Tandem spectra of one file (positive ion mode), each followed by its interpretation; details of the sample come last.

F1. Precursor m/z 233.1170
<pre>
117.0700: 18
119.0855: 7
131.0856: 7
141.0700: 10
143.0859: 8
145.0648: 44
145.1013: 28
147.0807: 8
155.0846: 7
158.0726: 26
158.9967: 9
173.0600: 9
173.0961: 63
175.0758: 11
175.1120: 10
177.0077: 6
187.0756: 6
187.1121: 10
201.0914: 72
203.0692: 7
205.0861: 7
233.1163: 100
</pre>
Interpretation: Composition C14H17O3+; not identified further. Estimated probability 0.99. Eluted at 2.3 min.
Assigned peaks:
- m/z 117.0700 C9H9+
- m/z 119.0855 C9H11+
- m/z 131.0856 C10H11+
- m/z 141.0700 C11H9+ (loss of C3H8O3)
- m/z 143.0859 C11H11+ (loss of C3H6O3)
- m/z 145.0648 C10H9O+ (loss of C4H8O2)
- m/z 145.1013 C11H13+ (loss of C3H4O3)
- m/z 147.0807 C10H11O+ (loss of C4H6O2)
- m/z 158.0726 C11H10O+•
- m/z 173.0600 C11H9O2+ (loss of C3H8O)
- m/z 173.0961 C12H13O+ (loss of C2H4O2)
- m/z 175.0758 C11H11O2+ (loss of C3H6O)
- m/z 175.1120 C12H15O+ (loss of C2H2O2)
- m/z 187.0756 C12H11O2+ (loss of C2H6O)
- m/z 187.1121 C13H15O+ (loss of CH2O2)
- m/z 201.0914 C13H13O2+ (loss of CH4O)
- m/z 205.0861 C12H13O3+ (loss of C2H4)
- m/z 233.1163 C14H17O3+ precursor

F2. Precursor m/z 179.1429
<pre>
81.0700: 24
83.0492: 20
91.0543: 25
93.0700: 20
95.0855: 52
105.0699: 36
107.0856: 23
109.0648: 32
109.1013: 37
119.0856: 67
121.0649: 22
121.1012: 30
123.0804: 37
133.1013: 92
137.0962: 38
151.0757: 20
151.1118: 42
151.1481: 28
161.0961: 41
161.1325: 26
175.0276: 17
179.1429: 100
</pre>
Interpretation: Composition C12H19O+; not identified further. Estimated probability 1.00. Eluted at 2.4 min.
Assigned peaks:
- m/z 81.0700 C6H9+ (loss of C6H10O)
- m/z 83.0492 C5H7O+ (loss of C7H12)
- m/z 91.0543 C7H7+ (loss of C5H12O)
- m/z 93.0700 C7H9+ (loss of C5H10O)
- m/z 95.0855 C7H11+ (loss of C5H8O)
- m/z 105.0699 C8H9+ (loss of C4H10O)
- m/z 107.0856 C8H11+ (loss of C4H8O)
- m/z 109.0648 C7H9O+ (loss of C5H10)
- m/z 109.1013 C8H13+ (loss of C4H6O)
- m/z 119.0856 C9H11+ (loss of C3H8O)
- m/z 121.0649 C8H9O+ (loss of C4H10)
- m/z 121.1012 C9H13+ (loss of C3H6O)
- m/z 123.0804 C8H11O+ (loss of C4H8)
- m/z 133.1013 C10H13+ (loss of C2H6O)
- m/z 137.0962 C9H13O+ (loss of C3H6)
- m/z 151.1118 C10H15O+ (loss of C2H4)
- m/z 151.1481 C11H19+ (loss of CO)
- m/z 161.1325 C12H17+ (loss of H2O)
- m/z 179.1429 C12H19O+ precursor

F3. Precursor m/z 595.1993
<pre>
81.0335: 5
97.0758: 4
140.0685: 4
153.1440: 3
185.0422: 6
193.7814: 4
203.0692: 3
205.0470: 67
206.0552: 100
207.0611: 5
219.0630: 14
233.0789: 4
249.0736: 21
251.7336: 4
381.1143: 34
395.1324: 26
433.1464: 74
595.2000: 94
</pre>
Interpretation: C26H36NaO14+; most likely C26H36O14 as [M+Na]+. No structure assigned. Class: Lignan glycosides. Estimated probability 0.99. Eluted at 2.4 min.
Ranked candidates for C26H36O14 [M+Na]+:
- COc1cc(CO)cc(OC)c1OC(CO)C(O)c1cc(OC)c(OC2OC(CO)C(O)C(O)C2O)c(OC)c1 (in silico) 20%
- other 80%
Assigned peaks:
- m/z 81.0335 C5H5O+
- m/z 185.0422 C6H10NaO5+
- m/z 205.0470 C9H10NaO4+
- m/z 206.0552 C9H11NaO4+•
- m/z 219.0630 C10H12NaO4+
- m/z 233.0789 C11H14NaO4+
- m/z 249.0736 C11H14NaO5+
- m/z 381.1143 C16H22NaO9+
- m/z 433.1464 C20H26NaO9+
- m/z 595.2000 C26H36NaO14+ precursor

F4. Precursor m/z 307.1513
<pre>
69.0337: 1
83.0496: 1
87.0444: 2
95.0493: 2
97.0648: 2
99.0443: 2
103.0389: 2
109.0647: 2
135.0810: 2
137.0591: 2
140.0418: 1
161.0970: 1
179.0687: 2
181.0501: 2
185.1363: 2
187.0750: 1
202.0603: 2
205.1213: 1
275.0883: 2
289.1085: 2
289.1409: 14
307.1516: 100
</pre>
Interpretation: C15H24NaO5+; most likely C15H24O5 as [M+Na]+. No structure assigned. Estimated probability 0.93. Eluted at 2.5 min.
Assigned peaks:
- m/z 69.0337 C4H5O+
- m/z 83.0496 C5H7O+
- m/z 87.0444 C4H7O2+
- m/z 95.0493 C6H7O+
- m/z 97.0648 C6H9O+
- m/z 99.0443 C5H7O2+
- m/z 103.0389 C4H7O3+
- m/z 109.0647 C7H9O+
- m/z 135.0810 C9H11O+
- m/z 137.0591 C8H9O2+
- m/z 161.0970 C11H13O+
- m/z 179.0687 C8H12NaO3+
- m/z 181.0501 C9H9O4+
- m/z 187.0750 C12H11O2+
- m/z 289.1409 C15H22NaO4+ (loss of H2O)
- m/z 307.1516 C15H24NaO5+ precursor

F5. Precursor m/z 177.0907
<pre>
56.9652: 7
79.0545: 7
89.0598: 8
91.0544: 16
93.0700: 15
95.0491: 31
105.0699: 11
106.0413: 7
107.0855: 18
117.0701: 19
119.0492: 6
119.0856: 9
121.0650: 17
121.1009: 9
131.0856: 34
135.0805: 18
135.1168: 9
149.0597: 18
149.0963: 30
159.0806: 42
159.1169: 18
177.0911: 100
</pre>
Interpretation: C11H13O2+; most likely C11H12O2 as [M+H]+. No structure assigned. Estimated probability 0.80. Eluted at 2.5 min.
Ranked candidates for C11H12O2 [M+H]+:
- tetracyclo[6.3.0.02,6.05,9]undecane-3,11-dione, O=C1CC2C3CC(=O)C4C3CC2C14 6%
- 2,3a,5,6,7,7a-hexahydro-1H-cyclopenta[a]pentalene-3,4-dione, O=C1CCC2=C1C1C(=O)CCC1C2 4%
- other 90%
Assigned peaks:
- m/z 79.0545 C6H7+ (loss of C5H6O2)
- m/z 91.0544 C7H7+ (loss of C4H6O2)
- m/z 93.0700 C7H9+ (loss of C4H4O2)
- m/z 95.0491 C6H7O+ (loss of C5H6O)
- m/z 105.0699 C8H9+ (loss of C3H4O2)
- m/z 106.0413 C7H6O+•
- m/z 107.0855 C8H11+ (loss of C3H2O2)
- m/z 117.0701 C9H9+ (loss of C2H4O2)
- m/z 119.0492 C8H7O+ (loss of C3H6O)
- m/z 119.0856 C9H11+ (loss of C2H2O2)
- m/z 121.0650 C8H9O+ (loss of C3H4O)
- m/z 121.1009 C9H13+ (loss of C2O2)
- m/z 131.0856 C10H11+ (loss of CH2O2)
- m/z 135.0805 C9H11O+ (loss of C2H2O)
- m/z 149.0597 C9H9O2+ (loss of C2H4)
- m/z 149.0963 C10H13O+ (loss of CO)
- m/z 159.0806 C11H11O+ (loss of H2O)
- m/z 177.0911 C11H13O2+ precursor

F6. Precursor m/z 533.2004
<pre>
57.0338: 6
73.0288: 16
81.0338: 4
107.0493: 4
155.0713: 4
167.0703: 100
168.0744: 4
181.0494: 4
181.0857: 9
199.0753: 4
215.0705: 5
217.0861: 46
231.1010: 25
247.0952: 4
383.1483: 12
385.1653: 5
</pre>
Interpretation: Composition C27H33O11+; not identified further. Estimated probability 0.99. Eluted at 2.5 min.
Assigned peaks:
- m/z 57.0338 C3H5O+
- m/z 73.0288 C3H5O2+
- m/z 167.0703 C9H11O3+
- m/z 181.0494 C9H9O4+
- m/z 181.0857 C10H13O3+
- m/z 215.0705 C13H11O3+
- m/z 217.0861 C13H13O3+
- m/z 231.1010 C14H15O3+
- m/z 383.1483 C22H23O6+
- m/z 385.1653 C22H25O6+

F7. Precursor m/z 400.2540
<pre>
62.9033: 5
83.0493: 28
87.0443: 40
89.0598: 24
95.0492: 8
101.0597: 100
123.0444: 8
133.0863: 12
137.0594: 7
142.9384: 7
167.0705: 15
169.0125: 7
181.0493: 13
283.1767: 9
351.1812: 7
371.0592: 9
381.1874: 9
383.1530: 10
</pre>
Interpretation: C17H38NO9+; most likely C17H34O9 as [M+NH4]+. No structure assigned. Estimated probability 0.91. Eluted at 2.6 min.
Assigned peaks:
- m/z 83.0493 C5H7O+
- m/z 87.0443 C4H7O2+
- m/z 89.0598 C4H9O2+
- m/z 95.0492 C6H7O+
- m/z 101.0597 C5H9O2+
- m/z 123.0444 C7H7O2+
- m/z 133.0863 C6H13O3+
- m/z 137.0594 C8H9O2+
- m/z 167.0705 C9H11O3+
- m/z 169.0125 C7H5O5+
- m/z 181.0493 C9H9O4+
- m/z 283.1767 C12H27O7+

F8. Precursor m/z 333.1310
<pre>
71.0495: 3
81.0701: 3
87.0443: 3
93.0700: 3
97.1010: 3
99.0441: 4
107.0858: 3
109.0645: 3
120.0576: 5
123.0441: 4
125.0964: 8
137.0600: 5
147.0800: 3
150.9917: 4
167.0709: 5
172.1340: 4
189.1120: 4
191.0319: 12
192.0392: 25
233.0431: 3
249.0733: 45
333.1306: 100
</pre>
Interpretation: C16H22NaO6+; most likely C16H22O6 as [M+Na]+. No structure assigned. Estimated probability 0.93. Eluted at 2.7 min.
Assigned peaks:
- m/z 71.0495 C4H7O+
- m/z 81.0701 C6H9+
- m/z 87.0443 C4H7O2+
- m/z 93.0700 C7H9+
- m/z 97.1010 C7H13+
- m/z 99.0441 C5H7O2+
- m/z 107.0858 C8H11+
- m/z 109.0645 C7H9O+
- m/z 120.0576 C8H8O+•
- m/z 123.0441 C7H7O2+
- m/z 125.0964 C8H13O+
- m/z 137.0600 C8H9O2+
- m/z 147.0800 C10H11O+
- m/z 167.0709 C9H11O3+
- m/z 189.1120 C9H17O4+
- m/z 191.0319 C8H8NaO4+
- m/z 192.0392 C8H9NaO4+•
- m/z 233.0431 C10H10NaO5+
- m/z 249.0733 C11H14NaO5+ (loss of C5H8O)
- m/z 333.1306 C16H22NaO6+ precursor

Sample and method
Mass spectrometer: Q Exactive
Method: C18 RP-UHPLC Q Exactive positive
Run type: blank
Project: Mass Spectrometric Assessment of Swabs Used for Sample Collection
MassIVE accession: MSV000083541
